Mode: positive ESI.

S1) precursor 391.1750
strong (>30%): 197.096 [C14H13O+] 199.112 [C14H15O+] 211.111 [C15H15O+] 225.127 [C16H17O+] 253.122 [C17H17O2+] 391.174 [C21H27O7+ precursor]
medium (5-30%): 159.081 [C11H11O+] 171.080 [C12H11O+] 181.101 [C14H13+] 183.117 [C14H15+] 197.133 [C15H17+] 207.117 [C16H15+] 209.097 [C15H13O+] 210.104 [C15H14O+•] 227.107 [C15H15O2+] 235.112 271.133 [C17H19O3+] 313.143 [C19H21O4+ (C2H6O3 lost)]
Result: Likely formula C21H26O7 ([M+H]+, ion C21H27O7+). Estimated probability 0.91. CE 27.5.

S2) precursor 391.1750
strong (>30%): 199.112 [C14H15O+] 211.112 [C15H15O+] 225.127 [C16H17O+] 253.122 [C17H17O2+] 391.174 [C21H27O7+ precursor]
medium (5-30%): 143.086 [C11H11+] 149.023 [C8H5O3+] 159.081 [C11H11O+] 169.101 [C13H13+] 171.080 [C12H11O+] 181.101 [C14H13+] 197.097 [C14H13O+] 209.096 [C15H13O+] 210.104 [C15H14O+•] 235.112 271.133 [C17H19O3+] 313.144 [C19H21O4+ (C2H6O3 lost)] 313.179 [C20H25O3+ (CH2O4 lost)]
Result: Likely formula C21H26O7 ([M+H]+, ion C21H27O7+). Estimated probability 0.90. CE 27.5.

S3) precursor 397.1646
strong (>30%): 137.060 [C8H9O2+] 273.112 [C16H17O4+] 397.164 [C23H25O6+ precursor]
medium (5-30%): 151.075 [C9H11O2+] 161.060 [C10H9O2+] 197.096 [C14H13O+] 198.068 [C13H10O2+•] 199.076 [C13H11O2+] 213.091 [C14H13O2+] 225.090 [C15H13O2+] 243.101 [C15H15O3+] 247.096 [C14H15O4+] 277.107 [C15H17O5+] 291.102 [C19H15O3+] 307.095 321.111 354.147 [C21H22O5+•] 379.151
Result: The ion is C23H25O6+. Estimated probability 0.98. CE 27.5.

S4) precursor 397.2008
strong (>30%): 133.065 [C9H9O+] 197.096 [C14H13O+] 207.116 [C16H15+] 277.159 [C20H21O+] 295.169 [C20H23O2+] 337.179 [C22H25O3+ (C2H4O2 lost)] 355.191 [C22H27O4+ (C2H2O lost)] 397.201 [C24H29O5+ precursor]
medium (5-30%): 97.065 [C6H9O+] 111.044 [C6H7O2+] 119.086 [C9H11+] 143.086 [C11H11+] 159.081 [C11H11O+] 209.133 [C16H17+] 249.164 [C19H21+] 253.159 [C18H21O+] 262.136 [C19H18O+•] 267.174 [C19H23O+]
Result: The ion is C24H29O5+. Likely class: Prenol lipids. Estimated probability 1.00. CE 27.5.

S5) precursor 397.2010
strong (>30%): 277.159 [C20H21O+] 295.169 [C20H23O2+] 337.178 397.201 [C24H29O5+ precursor]
medium (5-30%): 193.102 [C15H13+] 195.117 [C15H15+] 197.096 [C14H13O+] 207.116 [C16H15+] 219.118 221.133 [C17H17+] 234.141 [C18H18+•] 235.149 [C18H19+] 244.125 [C19H16+•] 249.164 [C19H21+] 262.135 [C19H18O+•] 267.175 [C19H23O+] 280.146 [C19H20O2+•] 355.190 [C22H27O4+ (C2H2O lost)]
Result: The ion is C24H29O5+. Likely class: Prenol lipids. Estimated probability 1.00. CE 27.5.

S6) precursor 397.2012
strong (>30%): 119.086 [C9H11+]
medium (5-30%): 397.200 [C24H29O5+ precursor]
Result: The ion is C24H29O5+. Estimated probability 0.96. CE 27.5.

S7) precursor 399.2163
strong (>30%): 105.070 [C8H9+] 119.086 [C9H11+] 143.086 [C11H11+] 145.101 [C11H13+] 171.117 [C13H15+] 181.101 [C14H13+] 195.117 [C15H15+] 209.133 [C16H17+] 223.148 [C17H19+] 251.179 [C19H23+] 265.195 [C20H25+] 279.174 [C20H23O+] 357.205 399.211
medium (5-30%): 93.070 [C7H9+] 107.086 [C8H11+] 157.101 [C12H13+] 283.206 [C20H27O+]
Result: The ion is C24H31O5+. Likely class: Prenol lipids. Estimated probability 1.00. CE 27.5.

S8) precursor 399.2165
strong (>30%): 181.101 [C14H13+] 279.174 [C20H23O+] 297.185 [C20H25O2+] 357.206 [C22H29O4+ (C2H2O lost)] 399.217 [C24H31O5+ precursor]
medium (5-30%): 105.034 [C7H5O+] 143.086 [C11H11+] 155.085 [C12H11+] 157.101 [C12H13+] 169.101 [C13H13+] 195.117 [C15H15+] 209.133 [C16H17+] 221.133 [C17H17+] 237.128 [C17H17O+] 246.140 [C19H18+•] 251.180 [C19H23+] 261.163 [C20H21+] 339.195 [C22H27O3+ (C2H4O2 lost)]
Result: The ion is C24H31O5+. Likely class: Prenol lipids. Estimated probability 1.00. CE 27.5.

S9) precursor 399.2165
strong (>30%): 105.070 [C8H9+] 119.086 [C9H11+] 143.086 [C11H11+] 159.080 [C11H11O+] 195.117 [C15H15+] 251.180 [C19H23+] 279.174 [C20H23O+] 297.184 [C20H25O2+] 339.196 [C22H27O3+ (C2H4O2 lost)] 357.206 [C22H29O4+ (C2H2O lost)] 399.215 [C24H31O5+ precursor]
medium (5-30%): 121.102 [C9H13+] 131.086 [C10H11+] 145.101 [C11H13+] 209.133 [C16H17+] 223.148 [C17H19+] 237.128 [C17H17O+] 246.140 [C19H18+•]
Result: The ion is C24H31O5+. Likely class: Prenol lipids. Estimated probability 1.00. CE 27.5.

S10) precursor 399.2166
strong (>30%): 135.081 [C9H11O+] 279.174 [C20H23O+] 297.185 [C20H25O2+] 339.196 [C22H27O3+ (C2H4O2 lost)] 399.217 [C24H31O5+ precursor]
medium (5-30%): 93.070 [C7H9+] 95.086 [C7H11+] 105.070 [C8H9+] 107.086 [C8H11+] 119.086 [C9H11+] 143.086 [C11H11+] 149.096 [C10H13O+] 157.101 [C12H13+] 195.117 [C15H15+] 209.133 [C16H17+] 237.128 [C17H17O+] 251.180 [C19H23+] 357.206 [C22H29O4+ (C2H2O lost)]
Result: The ion is C24H31O5+. Likely class: Prenol lipids. Estimated probability 1.00. CE 27.5.

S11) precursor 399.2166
strong (>30%): 187.112 [C13H15O+] 261.164 [C20H21+] 279.174 [C20H23O+] 297.184 [C20H25O2+] 357.205 [C22H29O4+ (C2H2O lost)]
medium (5-30%): 93.070 [C7H9+] 119.086 [C9H11+] 143.086 [C11H11+] 169.101 [C13H13+] 181.101 [C14H13+] 195.116 [C15H15+] 209.132 [C16H17+] 223.111 [C16H15O+] 231.117 237.127 [C17H17O+] 246.141 [C19H18+•] 251.180 [C19H23+] 339.195 [C22H27O3+ (C2H4O2 lost)]
Result: The ion is C24H31O5+. Estimated probability 1.00. CE 27.5.

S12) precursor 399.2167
strong (>30%): 119.086 [C9H11+] 143.086 [C11H11+] 169.101 [C13H13+] 195.117 [C15H15+] 209.132 [C16H17+] 261.163 [C20H21+] 279.175 [C20H23O+] 297.185 [C20H25O2+] 339.195 357.205
medium (5-30%): 93.070 [C7H9+] 105.070 [C8H9+] 131.086 [C10H11+] 145.101 [C11H13+] 157.101 [C12H13+] 171.117 [C13H15+] 221.132 [C17H17+] 269.190 [C19H25O+]
Result: The ion is C24H31O5+. Likely class: Prenol lipids. Estimated probability 1.00. CE 27.5.

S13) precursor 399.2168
strong (>30%): 105.070 [C8H9+] 119.086 [C9H11+] 143.086 [C11H11+] 169.101 [C13H13+] 171.116 [C13H15+] 181.102 [C14H13+] 209.133 [C16H17+] 279.174 [C20H23O+] 297.185 [C20H25O2+]
medium (5-30%): 133.102 [C10H13+] 145.102 [C11H13+] 157.101 [C12H13+] 161.096 [C11H13O+] 195.117 [C15H15+] 223.112 [C16H15O+] 237.127 [C17H17O+] 237.164 [C18H21+] 399.218 [C24H31O5+ precursor]
Result: The ion is C24H31O5+. Estimated probability 1.00. CE 27.5.

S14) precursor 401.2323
strong (>30%): 119.086 [C9H11+] 145.101 [C11H13+] 169.101 [C13H13+] 183.117 [C14H15+] 281.190 [C20H25O+] 299.201 [C20H27O2+]
medium (5-30%): 69.071 [C5H9+] 97.065 [C6H9O+] 105.070 [C8H9+] 107.086 [C8H11+] 155.085 [C12H11+] 157.101 [C12H13+] 159.117 [C12H15+] 171.117 [C13H15+] 185.133 [C14H17+] 197.132 [C15H17+] 253.195 [C19H25+] 401.232 [C24H33O5+ precursor]
Result: The ion is C24H33O5+. Estimated probability 1.00. CE 27.5.

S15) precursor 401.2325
strong (>30%): 169.101 [C13H13+] 183.117 [C14H15+] 281.190 [C20H25O+] 299.200 [C20H27O2+]
medium (5-30%): 105.070 [C8H9+] 119.086 [C9H11+] 131.086 [C10H11+] 133.102 [C10H13+] 143.086 [C11H11+] 145.101 [C11H13+] 151.112 [C10H15O+] 155.086 [C12H11+] 157.101 [C12H13+] 167.086 [C13H11+] 197.133 [C15H17+] 253.196 [C19H25+] 263.179 401.232 [C24H33O5+ precursor]
Result: The ion is C24H33O5+. Estimated probability 1.00. CE 27.5.

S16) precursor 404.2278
strong (>30%): 123.081 [C8H11O+]
medium (5-30%): 121.101 [C9H13+] 181.122 [C11H17O2+] 225.148 [C13H21O3+]
weak (<5%): 85.029 [C4H5O2+] 207.137
Result: Likely formula C19H30O8 ([M+NH4]+, ion C19H34NO8+). Estimated probability 0.99. CE 27.5.
Possible structures for C19H30O8 [M+NH4]+ (probability): CC1=CC(=O)CC(C)(C)C1C1OC1C(C)OC1OC(CO)C(O)C(O)C1O (in silico), p=7%; CC(=O)CCC1=C(C)C(=O)C(OC2OC(CO)C(O)C(O)C2O)CC1(C)C, p=6%; other, p=87%

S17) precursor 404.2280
strong (>30%): 165.127 [C11H17O+] 207.138 [C13H19O2+]
medium (5-30%): 85.029 [C4H5O2+] 107.086 [C8H11+] 109.065 [C7H9O+] 121.101 [C9H13+] 123.080 [C8H11O+] 123.117 [C9H15+] 137.096 [C9H13O+] 147.117 [C11H15+] 149.096 [C10H13O+] 161.133 [C12H17+] 189.127 [C13H17O+]
Result: Likely formula C19H30O8 ([M+NH4]+, ion C19H34NO8+). Estimated probability 0.99. CE 27.5.
Possible structures for C19H30O8 [M+NH4]+ (probability): CC(=O)CCC1=C(C)C(=O)C(OC2OC(CO)C(O)C(O)C2O)CC1(C)C, p=7%; CC(=O)C=CC12OC1(C)CC(OC1OC(CO)C(O)C(O)C1O)CC2(C)C, p=3%; other, p=90%

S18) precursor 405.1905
strong (>30%): 93.070 [C7H9+] 121.101 [C9H13+] 149.096 [C10H13O+] 327.159 [C20H23O4+ (C2H6O3 lost)] 405.190 [C22H29O7+ precursor]
medium (5-30%): 105.070 [C8H9+] 107.086 [C8H11+] 121.065 [C8H9O+] 133.065 [C9H9O+] 147.081 [C10H11O+] 149.060 [C9H9O2+] 159.081 [C11H11O+] 161.096 [C11H13O+] 263.142 [C19H19O+] 281.153 [C19H21O2+] 291.137 [C20H19O2+] 309.148 [C20H21O3+ (C2H8O4 lost)] 345.170 [C20H25O5+ (C2H4O2 lost)]
Result: Likely formula C22H28O7 ([M+H]+, ion C22H29O7+). Estimated probability 0.71. CE 27.5.

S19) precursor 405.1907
strong (>30%): 93.070 [C7H9+] 121.101 [C9H13+] 149.096 [C10H13O+] 187.112 [C13H15O+] 215.107 [C14H15O2+] 231.138 [C15H19O2+] 243.138 [C16H19O2+] 299.164 [C19H23O3+] 327.160 [C20H23O4+ (C2H6O3 lost)] 345.170 [C20H25O5+ (C2H4O2 lost)] 405.192 [C22H29O7+ precursor]
medium (5-30%): 105.070 [C8H9+] 133.101 [C10H13+] 159.080 [C11H11O+] 161.096 [C11H13O+] 197.096 [C14H13O+] 281.154 [C19H21O2+] 309.148 [C20H21O3+ (C2H8O4 lost)]
Result: Likely formula C22H28O7 ([M+H]+, ion C22H29O7+). Estimated probability 0.82. CE 27.5.

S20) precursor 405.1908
strong (>30%): 93.070 [C7H9+] 105.070 [C8H9+] 121.065 [C8H9O+] 121.102 [C9H13+] 133.065 [C9H9O+] 133.102 [C10H13+] 149.060 [C9H9O2+] 149.096 [C10H13O+] 387.180 [C22H27O6+ (H2O lost)] 405.185
medium (5-30%): 81.070 [C6H9+] 95.086 [C7H11+] 107.086 [C8H11+] 119.085 [C9H11+] 123.080 [C8H11O+] 159.081 [C11H11O+] 161.096 [C11H13O+] 345.169 [C20H25O5+ (C2H4O2 lost)]
Result: Likely formula C22H28O7 ([M+H]+, ion C22H29O7+). Estimated probability 0.82. CE 27.5.

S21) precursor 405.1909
strong (>30%): 137.060 [C8H9O2+] 151.075 [C9H11O2+] 189.091 [C12H13O2+] 287.128 [C17H19O4+] 313.143 [C19H21O4+ (C3H8O3 lost)] 330.146 [C19H22O5+•] 331.154 [C19H23O5+ (C3H6O2 lost)]
medium (5-30%): 139.039 [C7H7O3+] 149.060 [C9H9O2+] 157.065 [C11H9O+] 163.075 [C10H11O2+] 166.131 195.081 [C14H11O+] 227.107 [C15H15O2+] 253.086 255.102 [C16H15O3+] 285.112 [C17H17O4+] 405.195 [C22H29O7+ precursor]
Result: Likely formula C22H28O7 ([M+H]+, ion C22H29O7+). Estimated probability 0.95. CE 27.5.

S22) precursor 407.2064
strong (>30%): 407.207 [C22H31O7+ precursor]
medium (5-30%): 93.070 [C7H9+] 95.086 [C7H11+] 97.029 [C5H5O2+] 105.070 [C8H9+] 121.065 [C8H9O+] 123.081 [C8H11O+] 133.065 [C9H9O+] 133.101 [C10H13+] 145.101 [C11H13+] 149.096 [C10H13O+] 151.076 [C9H11O2+] 161.095 [C11H13O+] 163.112 [C11H15O+] 179.070 [C10H11O3+] 329.174 [C20H25O4+ (C2H6O3 lost)] 347.186 [C20H27O5+ (C2H4O2 lost)] 389.196 [C22H29O6+ (H2O lost)]
Result: Likely formula C22H30O7 ([M+H]+, ion C22H31O7+). Estimated probability 0.84. CE 27.5.

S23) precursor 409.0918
strong (>30%): 257.044 [C14H9O5+] 409.092 [C22H17O8+ precursor]
medium (5-30%): 245.044 [C13H9O5+] 287.055 [C15H11O6+]
weak (<5%): 123.044 [C7H7O2+]
Result: Likely formula C22H16O8 ([M+H]+, ion C22H17O8+). Likely class: Flavonoids. Estimated probability 0.99. CE 27.5.
Possible structures for C22H17O8 [M]+ (probability): Oc1cc(O)c2cc3c4c(c(O)cc3[o+]c2c1)CC(O)C(c1ccc(O)c(O)c1)O4, p=14%; other, p=86%

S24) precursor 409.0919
strong (>30%): 257.044 [C14H9O5+] 409.092 [C22H17O8+ precursor]
medium (5-30%): 245.044 [C13H9O5+] 287.055 [C15H11O6+]
Result: Likely formula C22H16O8 ([M+H]+, ion C22H17O8+). Likely class: Flavonoids. Estimated probability 0.99. CE 27.5.
Possible structures for C22H17O8 [M]+ (probability): Oc1cc(O)c2cc3c4c(c(O)cc3[o+]c2c1)CC(O)C(c1ccc(O)c(O)c1)O4, p=14%; other, p=86%

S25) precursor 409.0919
strong (>30%): 257.044 [C14H9O5+] 409.091 [C22H17O8+ precursor]
medium (5-30%): 245.044 [C13H9O5+]
Result: Likely formula C22H16O8 ([M+H]+, ion C22H17O8+). Likely class: Flavonoids. Estimated probability 0.99. CE 27.5.
Possible structures for C22H17O8 [M]+ (probability): Oc1cc(O)c2cc3c4c(c(O)cc3[o+]c2c1)CC(O)C(c1ccc(O)c(O)c1)O4, p=14%; other, p=86%

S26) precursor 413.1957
strong (>30%): 265.159 [C19H21O+] 293.153 [C20H21O2+] 311.164 [C20H23O3+] 353.175 [C22H25O4+ (C2H4O2 lost)] 371.185 [C22H27O5+ (C2H2O lost)] 413.195 [C24H29O6+ precursor]
medium (5-30%): 145.101 [C11H13+] 193.101 [C15H13+] 195.117 [C15H15+] 207.117 [C16H15+] 209.096 [C15H13O+] 217.101 [C17H13+] 223.111 [C16H15O+] 232.125 [C18H16+•] 247.148 [C19H19+] 251.144 [C18H19O+] 260.119 275.142
Result: The ion is C24H29O6+. Estimated probability 0.96. CE 27.5.

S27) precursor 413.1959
strong (>30%): 265.159 [C19H21O+] 275.144 [C20H19O+] 293.153 [C20H21O2+] 311.163 353.175 [C22H25O4+ (C2H4O2 lost)] 371.185 [C22H27O5+ (C2H2O lost)] 413.196 [C24H29O6+ precursor]
medium (5-30%): 105.070 [C8H9+] 133.065 [C9H9O+] 143.086 [C11H11+] 193.102 [C15H13+] 195.117 [C15H15+] 217.102 [C17H13+] 223.112 [C16H15O+] 249.127 [C18H17O+] 251.143 [C18H19O+] 260.119 [C19H16O+•] 263.144 [C19H19O+]
Result: The ion is C24H29O6+. Likely class: Prenol lipids. Estimated probability 0.96. CE 27.5.

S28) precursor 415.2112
strong (>30%): 79.055 [C6H7+] 107.050 [C7H7O+] 149.096 [C10H13O+] 355.189 415.211 [C24H31O6+ precursor]
medium (5-30%): 97.065 [C6H9O+] 105.070 [C8H9+] 107.086 [C8H11+] 111.044 [C6H7O2+] 125.060 [C7H9O2+] 135.044 [C8H7O2+] 153.054 [C8H9O3+] 159.117 [C12H15+] 177.128 [C12H17O+] 191.107 [C12H15O2+] 295.169 [C20H23O2+] 313.179 [C20H25O3+] 373.201 [C22H29O5+ (C2H2O lost)]
Result: The ion is C24H31O6+. Estimated probability 0.96. CE 27.5.

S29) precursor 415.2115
strong (>30%): 143.085 [C11H11+] 169.101 [C13H13+] 171.080 [C12H11O+] 173.096 [C12H13O+] 183.117 [C14H15+] 185.096 [C13H13O+] 195.117 [C15H15+] 197.096 [C14H13O+] 211.112 [C15H15O+] 225.127 [C16H17O+] 249.163 [C19H21+] 267.174 [C19H23O+] 277.159 [C20H21O+] 295.168 313.180 [C20H25O3+] 355.189 373.201 [C22H29O5+ (C2H2O lost)] 415.211 [C24H31O6+ precursor]
Result: The ion is C24H31O6+. Estimated probability 0.99. CE 27.5.

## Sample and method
Source given for the study: Taxus wallichiana var. chinensis
Mass spectrometer: Q Exactive
Study: Reference metabolome of Taxus wallichiana var. chinensis, several tissues, redundant spectra removed
